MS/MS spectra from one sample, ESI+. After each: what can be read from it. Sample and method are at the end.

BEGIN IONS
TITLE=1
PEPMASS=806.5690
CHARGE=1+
146.9820 27
184.0737 100
185.0767 5
599.5047 4 C39H67O4+
601.5197 5 C39H69O4+
621.4867 20
622.4907 10 C37H69NO4P+
623.5009 15
624.5052 6
745.4792 12
746.4845 6
747.4956 11 C43H72O8P+ loss of C3H9N
804.5532 11
806.5674 12 C46H81NO8P+ precursor
END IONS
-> Ion C46H81NO8P+, likely [M+H]+ of C46H80NO8P; structure open. Likely class: Glycerophospholipids. Elutes at 8.3 min.

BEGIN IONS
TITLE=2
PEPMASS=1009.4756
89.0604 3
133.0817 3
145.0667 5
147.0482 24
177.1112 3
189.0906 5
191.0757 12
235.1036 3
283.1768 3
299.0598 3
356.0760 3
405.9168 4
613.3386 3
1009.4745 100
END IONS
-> Unassigned. Elutes at 9.3 min.

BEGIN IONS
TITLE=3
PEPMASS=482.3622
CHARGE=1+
86.0955 5
104.1080 67 C5H14NO+
125.0009 35 C2H6O4P+
166.0586 3
181.0275 12
184.0740 100
185.0748 7
240.0999 14
480.3442 11
482.3572 18 C24H53NO6P+ precursor
END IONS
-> C24H52NO6P, [M+H]+: LPC O-16:0 or an isomer (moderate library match). Elutes at 6.8 min.

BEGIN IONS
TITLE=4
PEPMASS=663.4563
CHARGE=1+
136.0622 4
383.1446 9
439.2023 36 C26H32O4P+
440.2054 12
495.1996 4
495.2678 100 C30H40O4P+
496.2669 24
497.2787 8 C30H42O4P+
551.3318 53 C34H48O4P+
552.3323 22
607.3912 22 C38H56O4P+ loss of C4H8
608.3978 10
663.4622 6
END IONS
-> Putatively Tris(2,4-di-tert-butylphenyl)phosphate (C42H63O4P, [M+H]+): CC(C)(C)c1ccc(OP(=O)(Oc2ccc(C(C)(C)C)cc2C(C)(C)C)Oc2ccc(C(C)(C)C)cc2C(C)(C)C)c(C(C)(C)C)c1 Isomers are not excluded. Class: Organic phosphoric acids and derivatives. Elutes at 10.7 min.

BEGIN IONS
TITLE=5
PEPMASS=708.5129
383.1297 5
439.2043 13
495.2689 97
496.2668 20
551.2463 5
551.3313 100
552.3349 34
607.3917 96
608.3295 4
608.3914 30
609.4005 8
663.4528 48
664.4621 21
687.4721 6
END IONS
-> No annotation. Elutes at 10.6 min.

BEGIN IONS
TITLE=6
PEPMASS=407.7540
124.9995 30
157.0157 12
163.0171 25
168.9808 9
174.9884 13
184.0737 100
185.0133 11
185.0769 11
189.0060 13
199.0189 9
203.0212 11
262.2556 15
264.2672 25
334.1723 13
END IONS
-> Unknown. Elutes at 7.5 min.

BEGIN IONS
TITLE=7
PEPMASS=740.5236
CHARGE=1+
105.0682 4
109.1014 5 C8H13+
119.0862 8 C9H11+
131.0830 5
184.0733 70
203.1802 12 C15H23+
239.2341 11
313.2741 66 C19H37O3+
314.2779 13
330.2790 9 C22H36NO+
361.2733 8 C23H37O3+
599.5047 100 C39H67O4+
600.5089 46
601.5118 12
END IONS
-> Ion formula C41H75NO8P+; adduct and structure open. Likely class: Glycerophospholipids. Elutes at 9.3 min.

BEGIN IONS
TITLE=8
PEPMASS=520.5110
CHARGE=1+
236.0985 6
236.2358 14 C16H30N+
252.2731 13
253.2746 4
254.2464 6 C16H32NO+
264.2681 100 C18H34N+
265.2793 18
280.2607 4 C18H34NO+
282.2795 17 C18H36NO+
283.2801 6
298.3479 4 C20H44N+
END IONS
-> Cer 18:1;O2/16:0, C34H67NO3, [M+H-H2O]+; ceramide by its class-specific fragments. Elutes at 10.5 min.

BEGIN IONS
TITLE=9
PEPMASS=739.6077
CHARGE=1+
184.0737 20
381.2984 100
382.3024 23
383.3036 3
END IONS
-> Ion formula C42H84NaO8+; adduct and structure open. Elutes at 8.4 min.

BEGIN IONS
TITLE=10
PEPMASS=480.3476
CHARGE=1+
104.1074 45 C5H14NO+
105.1104 4
125.0008 24 C2H6O4P+
166.0654 4
181.0257 18 C5H10O5P+
184.0739 100
185.0791 5
240.1000 17
480.3457 23 C24H51NO6P+ precursor
END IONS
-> Ion formula C24H51NO6P+; adduct and structure open. Likely class: Glycerophospholipids. Elutes at 6.8 min.

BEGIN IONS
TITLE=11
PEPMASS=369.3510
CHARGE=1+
105.0695 24 C8H9+
109.0994 31
119.0852 34 C9H11+
121.1017 21 C9H13+
133.1012 42 C10H13+
135.1154 42 C10H15+
147.1164 100 C11H15+
161.1331 81 C12H17+
173.1311 16 C13H17+
175.1492 38 C13H19+
187.1470 17 C14H19+
189.1620 17 C14H21+
215.1820 20
369.3536 33 C27H45+ precursor
END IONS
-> Ion formula C27H45+; adduct and structure open. Elutes at 10.2 min.

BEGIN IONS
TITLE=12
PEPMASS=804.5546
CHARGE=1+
146.9821 15
184.0739 100
185.0788 4
599.5051 3
621.4876 19
622.4907 7
623.4987 4
745.4791 9 C43H70O8P+ loss of C3H9N
746.4852 4
804.5560 9 C46H79NO8P+ precursor
END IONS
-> Lipid PC 38:7 (C46H78NO8P, [M+H]+); chains and positions are not fixed. Elutes at 8.5 min.

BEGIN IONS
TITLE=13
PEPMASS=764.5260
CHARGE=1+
184.0736 100
185.0779 7
186.0788 5
623.5059 21 C41H67O4+
624.5096 13 C37H71NO4P+
625.5116 3
END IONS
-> Ion formula C43H75NO8P+; adduct and structure open. Likely class: Glycerophospholipids. Elutes at 8.9 min.

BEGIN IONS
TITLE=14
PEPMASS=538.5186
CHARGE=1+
236.2370 12 C16H30N+
252.2678 10 C17H34N+
264.2674 100 C18H34N+
265.2681 14
282.2790 23 C18H36NO+
283.2794 6
520.4957 3
END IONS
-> ceramide; Cer 18:1;O2/16:0; C34H67NO3; [M+H]+. Double-bond positions are not determined. Elutes at 10.4 min.

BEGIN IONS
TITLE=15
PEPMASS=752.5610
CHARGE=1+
124.9999 6 C2H6O4P+
133.1014 4
146.9845 9 C4H4O4P+
184.0734 100
185.0776 6
203.1809 9 C15H23+
294.3141 4
307.3030 7
361.2742 37 C23H37O3+
362.2760 10
392.2937 13
568.5126 6
611.5353 5 C41H71O3+
692.5062 4 C40H71NO6P+ loss of C3H8O
END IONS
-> Ion formula C43H79NO7P+; adduct and structure open. Likely class: Glycerophospholipids. Elutes at 8.9 min.

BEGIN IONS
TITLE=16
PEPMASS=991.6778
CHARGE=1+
104.1073 10 C5H14NO+
184.0741 21
478.3319 5
496.3426 100
497.3458 24
498.3493 4
991.6779 12 C48H101N2O14P2+ precursor
END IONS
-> Ion formula C48H101N2O14P2+; adduct and structure open. Elutes at 6.6 min.

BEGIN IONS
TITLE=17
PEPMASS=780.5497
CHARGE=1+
95.0852 5 C7H11+
146.9815 100 C2H5NaO4P+
184.0728 33
575.5103 19
576.5124 5
577.5128 4
597.3915 4
597.4377 6
597.4835 62
598.4211 5
598.4866 12
721.4758 32 C39H71NaO8P+ loss of C3H9N
722.4645 12
780.5504 20 C42H80NNaO8P+ precursor
END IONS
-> Ion C42H80NNaO8P+, likely [M+Na]+ of C42H80NO8P; structure open. Likely class: Glycerophospholipids. Elutes at 11.6 min.

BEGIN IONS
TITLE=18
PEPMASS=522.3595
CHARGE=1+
104.1077 15 C5H14NO+
125.0008 5 C2H6O4P+
184.0746 100
185.0779 6
339.2917 3
504.3483 4 C26H51NO6P+ loss of H2O
522.3598 10 C26H53NO7P+ precursor
END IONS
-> [M+H]+ of LPC 18:1, C26H52NO7P; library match, given at the level the spectrum supports. Double-bond position and branching are not determined. Compound class: lysophosphatidylcholine. Elutes at 6.7 min.

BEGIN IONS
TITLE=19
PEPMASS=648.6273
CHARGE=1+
149.1344 5
252.2650 17
253.2696 5
264.2686 100 C18H34N+
265.2385 6
265.2704 15
282.2781 17 C18H36NO+
END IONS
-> Lipid: Cer 18:1;O2/24:1 (C42H81NO3, [M+H]+). Elutes at 10.5 min.

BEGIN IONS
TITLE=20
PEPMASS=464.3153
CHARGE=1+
124.0206 6
145.0935 7
180.9867 5
292.3013 100 C20H38N+
293.3074 12
310.3120 15 C20H40NO+
311.3167 15
390.2813 6
END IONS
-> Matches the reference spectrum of LPE O-18:2: C23H46NO6P, ion [M+H]+. The chain is known only by its carbons and double bonds. Elutes at 6.8 min.

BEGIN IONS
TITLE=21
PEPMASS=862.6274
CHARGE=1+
184.0738 5
252.2694 8 C17H34N+
264.2681 100 C18H34N+
265.2721 21
282.2781 14 C18H36NO+
490.4993 3 C33H64NO+
502.4986 9 C34H64NO+
520.5095 37 C34H66NO2+
521.5105 13
844.6166 7 C46H86NO12+ loss of H2O
END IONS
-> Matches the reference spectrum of Hex2Cer 18:1;O2/16:0: C46H87NO13, ion [M+H]+. Double-bond positions are not determined. Compound class: dihexosylceramide. Elutes at 9.3 min.

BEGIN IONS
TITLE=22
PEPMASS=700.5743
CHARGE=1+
184.0752 75
252.2703 10 C17H34N+
264.2710 100
265.2747 21
282.2803 13 C18H36NO+
502.5037 3
503.5031 4
520.5127 8 C34H66NO2+
521.5167 5
END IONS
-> Head-group and chain ions give hexosylceramide: HexCer 18:1;O2/16:0, C40H77NO8, [M+H]+. Elutes at 9.7 min.

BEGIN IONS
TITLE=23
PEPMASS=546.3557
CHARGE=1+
86.0972 6 C5H12N+
104.1072 34 C5H14NO+
146.9822 20 C2H5NaO4P+
184.0749 11
299.0604 3
341.3039 23 C21H41O3+
342.3090 5
487.2822 100 C23H45NaO7P+ loss of C3H9N
488.2857 26
489.2875 5
546.3566 10 C26H54NNaO7P+ precursor
END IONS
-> [M+Na]+ of LPC 18:0, C26H54NO7P; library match, given at the level the spectrum supports. Branching and the place of the chain on the backbone are not determined. Elutes at 7.2 min.

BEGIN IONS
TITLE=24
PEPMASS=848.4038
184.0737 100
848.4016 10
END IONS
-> No annotation. Elutes at 8.8 min.

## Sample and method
Organism or sample type: Homo sapiens
Mass spectrometer: maXis
Material: plasma
Study: S aureus infection biomarkers
Accession: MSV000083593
